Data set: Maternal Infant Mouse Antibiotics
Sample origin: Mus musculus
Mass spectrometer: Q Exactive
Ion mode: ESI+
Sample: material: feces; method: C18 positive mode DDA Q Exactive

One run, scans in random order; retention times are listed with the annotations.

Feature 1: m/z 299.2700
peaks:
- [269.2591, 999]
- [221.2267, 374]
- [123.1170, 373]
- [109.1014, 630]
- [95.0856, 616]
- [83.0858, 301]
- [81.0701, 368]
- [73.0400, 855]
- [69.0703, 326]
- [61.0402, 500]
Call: Formula only (level 4): C17H34N2O2, [M+H]+. Elutes at 3.99 min.
Fragment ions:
  69.0703: C5H9+
  73.0400: C2H5N2O+
  81.0701: C6H9+
  83.0858: C6H11+
  95.0856: C7H11+
  109.1014: C8H13+ (C9H22N2O2 lost)
  123.1170: C9H15+ (C8H20N2O2 lost)
  221.2267: C16H29+ (CH6N2O2 lost)
  269.2591: C16H33N2O+ (CH2O lost)

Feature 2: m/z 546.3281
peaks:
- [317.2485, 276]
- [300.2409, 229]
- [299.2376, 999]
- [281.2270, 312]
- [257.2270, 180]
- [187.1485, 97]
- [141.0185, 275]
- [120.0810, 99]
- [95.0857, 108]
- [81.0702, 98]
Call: C27H48NO10+; most likely C27H44O10 as [M+NH4]+. No structure assigned. Elutes at 3.39 min.
Fragment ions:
  81.0702: C6H9+
  95.0857: C7H11+
  141.0185: C6H5O4+
  187.1485: C14H19+
  257.2270: C19H29+
  281.2270: C21H29+
  299.2376: C21H31O+
  317.2485: C21H33O2+

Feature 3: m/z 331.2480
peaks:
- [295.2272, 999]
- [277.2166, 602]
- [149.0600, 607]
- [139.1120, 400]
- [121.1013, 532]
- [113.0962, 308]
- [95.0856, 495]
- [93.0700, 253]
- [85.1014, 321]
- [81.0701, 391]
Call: Level 3: related to FA 18:1;O2, with +O (+15.9949 Da). Ion C18H35O5+, neutral C18H34O5. Suggests an extra oxygen (hydroxylated or oxidized form). The formula is firmer than the structure. Elutes at 3.89 min.
Fragment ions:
  81.0701: C6H9+
  85.1014: C6H13+
  93.0700: C7H9+
  95.0856: C7H11+
  113.0962: C7H13O+
  121.1013: C9H13+
  139.1120: C9H15O+ (C9H20O4 lost)
  149.0600: C9H9O2+ (C9H26O3 lost)
  277.2166: C18H29O2+ (3 H2O lost)
  295.2272: C18H31O3+ (2 H2O lost)

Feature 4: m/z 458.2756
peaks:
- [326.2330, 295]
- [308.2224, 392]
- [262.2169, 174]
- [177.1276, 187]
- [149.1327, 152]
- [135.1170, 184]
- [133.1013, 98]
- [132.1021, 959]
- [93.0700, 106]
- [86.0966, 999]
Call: Ion formula C23H40NO8+; adduct and structure open. Elutes at 3.51 min.
Fragment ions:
  86.0966: C5H12N+
  93.0700: C7H9+
  132.1021: C6H14NO2+
  133.1013: C10H13+
  135.1170: C10H15+
  149.1327: C11H17+
  177.1276: C12H17O+
  262.2169: C17H28NO+ (C6H12O7 lost)
  308.2224: C18H30NO3+ (C5H10O5 lost)
  326.2330: C18H32NO4+ (C5H8O4 lost)

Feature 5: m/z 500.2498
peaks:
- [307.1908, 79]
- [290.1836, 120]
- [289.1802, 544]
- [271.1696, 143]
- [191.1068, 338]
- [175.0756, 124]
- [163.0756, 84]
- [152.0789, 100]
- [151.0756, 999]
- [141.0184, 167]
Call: C24H38NO10+; most likely C24H34O10 as [M+NH4]+. No structure assigned. Elutes at 3.61 min.
Fragment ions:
  141.0184: C6H5O4+
  151.0756: C9H11O2+
  163.0756: C10H11O2+
  175.0756: C11H11O2+
  191.1068: C12H15O2+
  271.1696: C18H23O2+
  289.1802: C18H25O3+
  307.1908: C18H27O4+ (C6H11NO6 lost)

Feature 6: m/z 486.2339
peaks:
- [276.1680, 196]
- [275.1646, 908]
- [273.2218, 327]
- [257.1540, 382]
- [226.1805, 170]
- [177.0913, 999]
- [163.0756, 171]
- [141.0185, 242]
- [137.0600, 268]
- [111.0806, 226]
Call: C23H36NO10+; most likely C23H32O10 as [M+NH4]+. No structure assigned. Elutes at 3.49 min.
Fragment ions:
  111.0806: C7H11O+
  137.0600: C8H9O2+
  141.0185: C6H5O4+
  163.0756: C10H11O2+
  177.0913: C11H13O2+
  226.1805: C13H24NO2+
  257.1540: C17H21O2+
  273.2218: C19H29O+
  275.1646: C17H23O3+

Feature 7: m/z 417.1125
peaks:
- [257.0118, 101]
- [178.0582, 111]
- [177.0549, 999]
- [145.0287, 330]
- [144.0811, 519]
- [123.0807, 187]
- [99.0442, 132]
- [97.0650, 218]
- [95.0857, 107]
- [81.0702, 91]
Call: C20H21N2O6S+; most likely C20H20N2O6S as [M+H]+. No structure assigned. Elutes at 3.44 min.
Candidates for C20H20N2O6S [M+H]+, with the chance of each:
  COc1cc(C=CC(=O)NCCc2c[nH]c3ccccc23)ccc1OS(=O)(=O)O (in silico): 22%
  other: 78%
Fragment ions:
  81.0702: C6H9+
  95.0857: C7H11+
  97.0650: C6H9O+
  99.0442: C5H7O2+
  123.0807: C8H11O+
  144.0811: C10H10N+
  145.0287: C9H5O2+
  177.0549: C10H9O3+
  257.0118: C10H9O6S+ (C10H12N2 lost)

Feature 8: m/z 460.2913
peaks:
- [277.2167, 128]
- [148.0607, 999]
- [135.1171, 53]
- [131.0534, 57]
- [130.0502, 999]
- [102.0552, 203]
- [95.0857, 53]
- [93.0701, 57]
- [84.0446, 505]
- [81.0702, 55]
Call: C23H42NO8+; most likely C23H41NO8 as [M+H]+. No structure assigned. Likely class: Carboxylic acids and derivatives. Elutes at 3.37 min.
Fragment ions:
  81.0702: C6H9+
  84.0446: C4H6NO+
  93.0701: C7H9+
  95.0857: C7H11+
  102.0552: C4H8NO2+
  130.0502: C5H8NO3+
  135.1171: C10H15+
  148.0607: C5H10NO4+
  277.2167: C18H29O2+ (C5H13NO6 lost)

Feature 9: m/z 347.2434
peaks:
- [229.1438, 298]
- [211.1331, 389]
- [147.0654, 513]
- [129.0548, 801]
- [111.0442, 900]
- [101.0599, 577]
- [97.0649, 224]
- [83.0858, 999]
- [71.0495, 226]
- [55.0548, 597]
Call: C18H35O6+; most likely C18H34O6 as [M+H]+. No structure assigned. Elutes at 3.81 min.
Candidates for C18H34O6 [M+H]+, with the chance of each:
  bis(6-hydroxyhexyl) hexanedioate, O=C(CCCCC(=O)OCCCCCCO)OCCCCCCO: 20%
  other: 80%
Fragment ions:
  55.0548: C4H7+
  71.0495: C4H7O+
  83.0858: C6H11+
  97.0649: C6H9O+
  101.0599: C5H9O2+
  111.0442: C6H7O2+
  129.0548: C6H9O3+
  147.0654: C6H11O4+
  229.1438: C12H21O4+ (C6H14O2 lost)

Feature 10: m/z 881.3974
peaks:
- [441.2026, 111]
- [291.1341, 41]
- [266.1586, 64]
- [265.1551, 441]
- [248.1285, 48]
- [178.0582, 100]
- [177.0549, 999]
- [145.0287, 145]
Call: Ion formula C48H57N4O12+; adduct and structure open. Elutes at 3.27 min.
Candidates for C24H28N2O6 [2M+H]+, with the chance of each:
  Diferuloyl putrescine, COc1cc(C=CC(=O)NCCCCNC(=O)C=Cc2ccc(O)c(OC)c2)ccc1O: 30%
  other: 70%
Fragment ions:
  145.0287: C9H5O2+
  177.0549: C10H9O3+
  248.1285: C14H18NO3+
  265.1551: C14H21N2O3+
  291.1341: C15H19N2O4+
  441.2026: C24H29N2O6+

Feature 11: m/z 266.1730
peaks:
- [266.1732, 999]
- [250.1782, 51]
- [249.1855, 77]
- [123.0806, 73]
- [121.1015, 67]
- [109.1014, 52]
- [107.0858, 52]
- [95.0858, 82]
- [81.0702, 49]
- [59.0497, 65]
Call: Ion formula C13H25NNaO3+; adduct and structure open. Another ion of the same compound would help confirm this. Elutes at 3.64 min.
Fragment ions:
  59.0497: C3H7O+
  81.0702: C6H9+ (C7H16NNaO3 lost)
  95.0858: C7H11+ (C6H14NNaO3 lost)
  107.0858: C8H11+ (C5H14NNaO3 lost)
  109.1014: C8H13+ (C5H12NNaO3 lost)
  121.1015: C9H13+ (C4H12NNaO3 lost)
  123.0806: C8H11O+ (C5H14NNaO2 lost)
  266.1732: precursor

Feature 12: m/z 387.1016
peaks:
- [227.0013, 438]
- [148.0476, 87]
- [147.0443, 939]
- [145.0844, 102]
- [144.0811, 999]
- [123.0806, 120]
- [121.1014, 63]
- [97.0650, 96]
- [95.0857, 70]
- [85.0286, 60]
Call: C19H19N2O5S+; most likely C19H18N2O5S as [M+H]+. No structure assigned. Elutes at 3.44 min.
Candidates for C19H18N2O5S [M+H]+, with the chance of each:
  O=C(C=Cc1ccc(OS(=O)(=O)O)cc1)NCCc1c[nH]c2ccccc12 (in silico): 22%
  other: 78%
Fragment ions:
  85.0286: C4H5O2+
  95.0857: C7H11+
  97.0650: C6H9O+
  121.1014: C9H13+
  123.0806: C8H11O+
  144.0811: C10H10N+
  147.0443: C9H7O2+
  227.0013: C9H7O5S+ (C10H12N2 lost)

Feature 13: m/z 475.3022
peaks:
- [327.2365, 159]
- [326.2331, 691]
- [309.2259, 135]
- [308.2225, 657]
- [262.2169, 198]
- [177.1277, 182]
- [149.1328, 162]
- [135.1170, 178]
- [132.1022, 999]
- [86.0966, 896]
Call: C23H43N2O8+; most likely C23H39NO8 as [M+NH4]+. No structure assigned. Elutes at 3.53 min.
Candidates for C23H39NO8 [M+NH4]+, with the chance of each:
  CCC=CCC1C(CC(=O)NC(C(=O)O)C(C)CC)CCC1OC1OCC(O)C(O)C1O (in silico): 10%
  other: 90%
Fragment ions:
  86.0966: C5H12N+
  132.1022: C6H14NO2+
  135.1170: C10H15+
  149.1328: C11H17+
  177.1277: C12H17O+
  262.2169: C17H28NO+
  308.2225: C18H30NO3+ (C5H13NO5 lost)
  326.2331: C18H32NO4+ (C5H11NO4 lost)

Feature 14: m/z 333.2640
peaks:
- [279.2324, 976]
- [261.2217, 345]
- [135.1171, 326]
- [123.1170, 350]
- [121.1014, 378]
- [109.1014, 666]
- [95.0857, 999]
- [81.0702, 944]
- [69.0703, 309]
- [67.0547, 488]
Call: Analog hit: FA 18:1;O2 | [M+H]+ | delta +18.0106 | +H2O. That gives C18H37O5+. The link is tentative. Elutes at 3.66 min.
Fragment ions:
  67.0547: C5H7+
  69.0703: C5H9+
  81.0702: C6H9+
  95.0857: C7H11+
  109.1014: C8H13+
  121.1014: C9H13+
  123.1170: C9H15+
  135.1171: C10H15+ (C8H22O5 lost)
  261.2217: C18H29O+ (H8O4 lost)
  279.2324: C18H31O2+ (3 H2O lost)

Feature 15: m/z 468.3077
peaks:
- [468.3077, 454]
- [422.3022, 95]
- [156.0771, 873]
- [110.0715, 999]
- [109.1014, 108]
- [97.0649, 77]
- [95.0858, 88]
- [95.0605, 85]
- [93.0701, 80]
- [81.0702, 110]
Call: C24H42N3O6+; most likely C24H41N3O6 as [M+H]+. No structure assigned. Elutes at 3.19 min.
Fragment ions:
  81.0702: C6H9+
  93.0701: C7H9+
  95.0605: C5H7N2+
  95.0858: C7H11+
  97.0649: C6H9O+
  109.1014: C8H13+
  110.0715: C5H8N3+
  156.0771: C6H10N3O2+
  422.3022: C23H40N3O4+ (CH2O2 lost)
  468.3077: precursor

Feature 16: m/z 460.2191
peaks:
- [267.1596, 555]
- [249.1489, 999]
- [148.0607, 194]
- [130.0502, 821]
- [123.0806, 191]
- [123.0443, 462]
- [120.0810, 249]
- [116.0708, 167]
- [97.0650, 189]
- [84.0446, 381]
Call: Ion formula C21H34NO10+; adduct and structure open. Elutes at 3.32 min.
Fragment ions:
  97.0650: C6H9O+
  123.0443: C7H7O2+
  123.0806: C8H11O+
  249.1489: C15H21O3+
  267.1596: C15H23O4+ (C6H11NO6 lost)

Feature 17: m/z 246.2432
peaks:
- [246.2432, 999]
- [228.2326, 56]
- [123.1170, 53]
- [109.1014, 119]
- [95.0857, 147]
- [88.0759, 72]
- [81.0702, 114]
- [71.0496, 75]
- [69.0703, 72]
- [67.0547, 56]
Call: Ion formula C14H32NO2+; adduct and structure open. Elutes at 3.27 min.
Fragment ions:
  67.0547: C5H7+ (C9H25NO2 lost)
  69.0703: C5H9+ (C9H23NO2 lost)
  71.0496: C4H7O+ (C10H25NO lost)
  81.0702: C6H9+ (C8H23NO2 lost)
  95.0857: C7H11+ (C7H21NO2 lost)
  109.1014: C8H13+ (C6H19NO2 lost)
  123.1170: C9H15+ (C5H17NO2 lost)
  228.2326: C14H30NO+ (H2O lost)
  246.2432: precursor

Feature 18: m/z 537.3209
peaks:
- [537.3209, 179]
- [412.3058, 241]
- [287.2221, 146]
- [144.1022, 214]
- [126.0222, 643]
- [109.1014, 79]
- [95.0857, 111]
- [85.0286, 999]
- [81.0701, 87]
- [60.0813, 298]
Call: C25H49N2O8S+; most likely C25H48N2O8S as [M+H]+. No structure assigned. Elutes at 3.61 min.
Candidates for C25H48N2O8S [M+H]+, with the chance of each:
  C[N+](C)(C)CC(CC(=O)[O-])OC(=O)CCCCCCCCCCCCCCC(=O)NCCS(=O)(=O)O (in silico): 21%
  other: 79%
Fragment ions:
  60.0813: C3H10N+
  81.0701: C6H9+
  85.0286: C4H5O2+
  95.0857: C7H11+
  109.1014: C8H13+
  126.0222: C2H8NO3S+
  144.1022: C7H14NO2+
  287.2221: C16H31O4+
  412.3058: C23H42NO5+ (C2H7NO3S lost)
  537.3209: precursor

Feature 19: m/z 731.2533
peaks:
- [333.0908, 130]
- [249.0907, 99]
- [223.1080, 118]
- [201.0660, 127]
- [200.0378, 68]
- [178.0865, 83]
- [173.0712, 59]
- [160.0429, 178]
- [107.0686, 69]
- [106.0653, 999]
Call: Ion formula C33H43N6O9S2+; adduct and structure open. Elutes at 3.25 min.
Fragment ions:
  106.0653: C7H8N+
  160.0429: C6H10NO2S+
  173.0712: C10H9N2O+
  178.0865: C10H12NO2+
  200.0378: C8H10NO3S+
  223.1080: C11H15N2O3+

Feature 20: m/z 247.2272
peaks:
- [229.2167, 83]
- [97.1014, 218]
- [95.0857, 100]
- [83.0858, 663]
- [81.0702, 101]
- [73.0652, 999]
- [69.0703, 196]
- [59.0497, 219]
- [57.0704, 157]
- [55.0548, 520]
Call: C14H31O3+; most likely C14H30O3 as [M+H]+. No structure assigned. Elutes at 3.86 min.
Fragment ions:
  55.0548: C4H7+ (C10H24O3 lost)
  57.0704: C4H9+ (C10H22O3 lost)
  59.0497: C3H7O+ (C11H24O2 lost)
  69.0703: C5H9+ (C9H22O3 lost)
  73.0652: C4H9O+ (C10H22O2 lost)
  81.0702: C6H9+ (C8H22O3 lost)
  83.0858: C6H11+ (C8H20O3 lost)
  95.0857: C7H11+ (C7H20O3 lost)
  97.1014: C7H13+ (C7H18O3 lost)
  229.2167: C14H29O2+ (H2O lost)

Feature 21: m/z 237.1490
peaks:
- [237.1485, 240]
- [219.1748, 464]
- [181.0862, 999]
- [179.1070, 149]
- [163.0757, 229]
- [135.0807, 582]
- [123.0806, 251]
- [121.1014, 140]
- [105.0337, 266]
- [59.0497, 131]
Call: C14H21O3+; most likely C14H20O3 as [M+H]+. No structure assigned. Elutes at 3.36 min.
Fragment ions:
  59.0497: C3H7O+ (C11H14O2 lost)
  105.0337: C7H5O+ (C7H16O2 lost)
  121.1014: C9H13+ (C5H8O3 lost)
  123.0806: C8H11O+ (C6H10O2 lost)
  135.0807: C9H11O+ (C5H10O2 lost)
  163.0757: C10H11O2+ (C4H10O lost)
  179.1070: C11H15O2+ (C3H6O lost)
  181.0862: C10H13O3+ (C4H8 lost)
  237.1485: precursor

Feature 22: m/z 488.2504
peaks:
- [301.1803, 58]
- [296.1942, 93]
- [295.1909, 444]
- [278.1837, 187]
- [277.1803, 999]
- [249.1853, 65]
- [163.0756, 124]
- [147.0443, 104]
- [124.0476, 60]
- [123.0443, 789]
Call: C23H38NO10+; most likely C23H34O10 as [M+NH4]+. No structure assigned. Elutes at 3.68 min.
Candidates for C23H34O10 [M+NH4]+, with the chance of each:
  O=C(O)CCCCCCCCCCc1cc(O)cc(OC2OC(C(=O)O)C(O)C(O)C2O)c1 (in silico): 12%
  other: 88%
Fragment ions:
  123.0443: C7H7O2+
  147.0443: C9H7O2+
  163.0756: C10H11O2+
  249.1853: C16H25O2+
  277.1803: C17H25O3+
  295.1909: C17H27O4+ (C6H11NO6 lost)

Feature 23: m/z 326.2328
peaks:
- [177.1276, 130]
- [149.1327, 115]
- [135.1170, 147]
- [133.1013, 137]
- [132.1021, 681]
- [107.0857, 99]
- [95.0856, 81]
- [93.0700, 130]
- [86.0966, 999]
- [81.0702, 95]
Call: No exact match. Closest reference: JA-L-Ile, CCC=CCC1C(=O)CCC1CC(=O)NC(C(=O)O)C(C)CC ([M+H]+ 324.2169), shifted by +2.0157 (+H2). Ion C18H32NO4+, neutral C18H31NO4. The link is tentative. Elutes at 3.80 min.
Fragment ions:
  81.0702: C6H9+
  86.0966: C5H12N+
  93.0700: C7H9+
  95.0856: C7H11+
  107.0857: C8H11+
  132.1021: C6H14NO2+ (C12H18O2 lost)
  133.1013: C10H13+ (C8H19NO4 lost)
  135.1170: C10H15+ (C8H17NO4 lost)
  149.1327: C11H17+ (C7H15NO4 lost)
  177.1276: C12H17O+ (C6H15NO3 lost)

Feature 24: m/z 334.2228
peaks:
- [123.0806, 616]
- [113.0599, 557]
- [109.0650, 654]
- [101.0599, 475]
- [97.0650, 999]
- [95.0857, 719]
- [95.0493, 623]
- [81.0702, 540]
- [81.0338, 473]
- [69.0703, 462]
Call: Ion formula C16H32NO6+; adduct and structure open. Elutes at 3.46 min.
Fragment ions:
  69.0703: C5H9+
  81.0338: C5H5O+
  81.0702: C6H9+
  95.0493: C6H7O+
  95.0857: C7H11+
  97.0650: C6H9O+
  101.0599: C5H9O2+
  109.0650: C7H9O+
  113.0599: C6H9O2+
  123.0806: C8H11O+

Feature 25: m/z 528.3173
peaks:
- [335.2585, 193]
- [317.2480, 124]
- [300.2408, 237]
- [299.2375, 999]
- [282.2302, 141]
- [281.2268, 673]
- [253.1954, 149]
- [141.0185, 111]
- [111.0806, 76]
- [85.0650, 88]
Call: C27H46NO9+; most likely C27H42O9 as [M+NH4]+. No structure assigned. Elutes at 3.64 min.
Fragment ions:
  85.0650: C5H9O+
  111.0806: C7H11O+
  141.0185: C6H5O4+
  253.1954: C19H25+
  281.2268: C21H29+
  299.2375: C21H31O+
  317.2480: C21H33O2+
  335.2585: C21H35O3+ (C6H11NO6 lost)

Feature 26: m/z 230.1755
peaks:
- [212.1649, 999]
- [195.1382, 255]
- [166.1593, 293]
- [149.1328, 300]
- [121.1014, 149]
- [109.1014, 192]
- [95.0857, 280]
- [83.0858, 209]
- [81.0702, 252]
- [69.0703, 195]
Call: Level 3: related to the [M+H]+ ion of Dodecanedioic acid, O=C(O)CCCCCCCCCCC(=O)O, with +HN -O (-0.9840 Da). That gives C12H23NO3 ([M+H]+). The link is tentative. Elutes at 3.31 min.
Fragment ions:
  69.0703: C5H9+ (C7H15NO3 lost)
  81.0702: C6H9+ (C6H15NO3 lost)
  83.0858: C6H11+ (C6H13NO3 lost)
  95.0857: C7H11+ (C5H13NO3 lost)
  109.1014: C8H13+ (C4H11NO3 lost)
  121.1014: C9H13+ (C3H11NO3 lost)
  149.1328: C11H17+ (CH7NO3 lost)
  166.1593: C11H20N+ (CH2O2 + H2O lost)
  195.1382: C12H19O2+ (H2O + NH3 lost)
  212.1649: C12H22NO2+ (H2O lost)

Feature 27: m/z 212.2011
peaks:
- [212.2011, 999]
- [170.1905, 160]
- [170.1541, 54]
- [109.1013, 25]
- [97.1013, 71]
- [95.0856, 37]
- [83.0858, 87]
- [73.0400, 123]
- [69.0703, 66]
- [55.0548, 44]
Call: C13H26NO+; most likely C13H25NO as [M+H]+. No structure assigned. Elutes at 3.77 min.
Candidates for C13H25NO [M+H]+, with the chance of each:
  N-undec-10-enylacetamide, C=CCCCCCCCCCNC(C)=O: 26%
  other: 74%
Fragment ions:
  55.0548: C4H7+ (C9H19NO lost)
  69.0703: C5H9+ (C8H17NO lost)
  83.0858: C6H11+ (C7H15NO lost)
  95.0856: C7H11+ (C6H15NO lost)
  97.1013: C7H13+ (C6H13NO lost)
  109.1013: C8H13+ (C5H13NO lost)
  170.1541: C10H20NO+ (C3H6 lost)
  170.1905: C11H24N+ (C2H2O lost)
  212.2011: precursor

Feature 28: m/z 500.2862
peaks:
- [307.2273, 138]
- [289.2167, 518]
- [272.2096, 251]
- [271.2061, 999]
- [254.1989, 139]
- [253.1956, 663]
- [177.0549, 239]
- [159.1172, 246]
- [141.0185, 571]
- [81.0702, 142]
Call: C25H42NO9+; most likely C25H38O9 as [M+NH4]+. No structure assigned. Elutes at 3.35 min.
Fragment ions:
  81.0702: C6H9+
  141.0185: C6H5O4+
  159.1172: C12H15+
  177.0549: C10H9O3+
  253.1956: C19H25+
  271.2061: C19H27O+
  289.2167: C19H29O2+
  307.2273: C19H31O3+ (C6H11NO6 lost)

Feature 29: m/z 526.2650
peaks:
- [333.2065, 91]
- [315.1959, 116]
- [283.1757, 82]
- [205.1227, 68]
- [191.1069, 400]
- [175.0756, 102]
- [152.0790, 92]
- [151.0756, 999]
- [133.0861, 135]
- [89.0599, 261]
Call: C26H40NO10+; most likely C26H36O10 as [M+NH4]+. No structure assigned. Elutes at 3.90 min.
Fragment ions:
  89.0599: C4H9O2+
  133.0861: C6H13O3+
  151.0756: C9H11O2+
  175.0756: C11H11O2+
  191.1069: C12H15O2+
  205.1227: C13H17O2+
  283.1757: C12H27O7+
  315.1959: C20H27O3+
  333.2065: C20H29O4+ (C6H11NO6 lost)

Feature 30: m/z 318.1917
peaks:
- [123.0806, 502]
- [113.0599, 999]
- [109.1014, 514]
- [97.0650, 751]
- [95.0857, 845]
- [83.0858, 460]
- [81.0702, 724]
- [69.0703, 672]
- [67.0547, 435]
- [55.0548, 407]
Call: Tentative composition C15H28NO6+. Elutes at 3.95 min.
Fragment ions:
  55.0548: C4H7+
  67.0547: C5H7+
  69.0703: C5H9+
  81.0702: C6H9+
  83.0858: C6H11+
  95.0857: C7H11+
  97.0650: C6H9O+
  109.1014: C8H13+
  113.0599: C6H9O2+
  123.0806: C8H11O+ (C7H17NO5 lost)

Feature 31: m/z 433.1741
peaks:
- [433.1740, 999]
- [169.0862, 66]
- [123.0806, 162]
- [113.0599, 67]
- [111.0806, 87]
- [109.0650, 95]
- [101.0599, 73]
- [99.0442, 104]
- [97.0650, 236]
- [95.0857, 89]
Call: C23H26N2NaO5+; most likely C23H26N2O5 as [M+Na]+. No structure assigned. Another ion of the same compound would help confirm this. Elutes at 3.22 min.
Fragment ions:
  95.0857: C7H11+
  97.0650: C6H9O+
  99.0442: C5H7O2+
  101.0599: C5H9O2+
  109.0650: C7H9O+
  111.0806: C7H11O+
  113.0599: C6H9O2+
  123.0806: C8H11O+
  169.0862: C9H13O3+
  433.1740: precursor

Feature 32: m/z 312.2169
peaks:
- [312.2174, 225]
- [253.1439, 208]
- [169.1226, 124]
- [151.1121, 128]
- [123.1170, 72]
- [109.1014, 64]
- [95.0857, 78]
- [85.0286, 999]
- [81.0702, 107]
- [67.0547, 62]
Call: Lipid: CAR 10:2 (C17H29NO4, [M+H]+). Elutes at 3.60 min.
Fragment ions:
  67.0547: C5H7+
  81.0702: C6H9+
  85.0286: C4H5O2+
  95.0857: C7H11+
  109.1014: C8H13+
  123.1170: C9H15+ (C8H15NO4 lost)
  151.1121: C10H15O+ (C7H15NO3 lost)
  169.1226: C10H17O2+ (C7H13NO2 lost)
  253.1439: C14H21O4+ (C3H9N lost)
  312.2174: precursor
